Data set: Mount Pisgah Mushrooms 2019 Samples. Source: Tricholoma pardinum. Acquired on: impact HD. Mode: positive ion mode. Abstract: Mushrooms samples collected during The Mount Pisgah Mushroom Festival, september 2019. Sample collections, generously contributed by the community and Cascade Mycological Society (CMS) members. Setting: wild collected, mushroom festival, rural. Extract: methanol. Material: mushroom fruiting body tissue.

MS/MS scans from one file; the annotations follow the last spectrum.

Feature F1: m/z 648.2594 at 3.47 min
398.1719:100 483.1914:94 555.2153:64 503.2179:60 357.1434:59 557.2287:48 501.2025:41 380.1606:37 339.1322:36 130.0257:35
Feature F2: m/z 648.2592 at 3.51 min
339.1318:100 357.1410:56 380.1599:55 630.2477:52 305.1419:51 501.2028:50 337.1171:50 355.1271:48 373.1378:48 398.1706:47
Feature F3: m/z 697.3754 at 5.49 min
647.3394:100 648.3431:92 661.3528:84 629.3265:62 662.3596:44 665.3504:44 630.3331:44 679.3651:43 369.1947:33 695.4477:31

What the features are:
F1 (648.2594): Formula C32H42NO11P ([M+H]+), rings plus double bonds: 13. No structure assigned.
Fragment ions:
- 557.2287 = C30H38O8P+ (C2H5NO3 lost)
- 555.2153 = C30H36O8P+ (C2H7NO3 lost)
- 503.2179 = C27H36O7P+ (C5H7NO4 lost)
- 501.2025 = C27H34O7P+ (C5H9NO4 lost)
- 483.1914 = C27H32O6P+ (C5H11NO5 lost)
- 398.1719 = C19H29NO6P+
- 380.1606 = C19H27NO5P+
- 357.1434 = C16H23NO8+•
- 339.1322 = C16H21NO7+•
- 130.0257 = CH9NO4P+
F2 (648.2592): C32H35FN7O7+ fits the precursor and fragments; [M+H]+ of C32H34FN7O7. Structure not assigned.
Fragment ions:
- 630.2477 = C32H33FN7O6+ (H2O lost)
- 339.1318 = C11H20FN4O7+
- 305.1419 = C15H18FN4O2+
F3 (697.3754): C41H50FN4O5+ fits the precursor and fragments; [M+H]+ of C41H49FN4O5. Structure not assigned.
Fragment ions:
- 679.3651 = C41H48FN4O4+ (H2O lost)
- 665.3504 = C40H46FN4O4+ (CH4O lost)
- 662.3596 = C41H48N3O5+ (H2FN lost)
- 661.3528 = C41H46FN4O3+ (2 H2O lost)
- 648.3431 = C40H46N3O5+ (CH4FN lost)
- 647.3394 = C40H44FN4O3+ (CH6O2 lost)
- 629.3265 = C40H42FN4O2+ (CH8O3 lost)
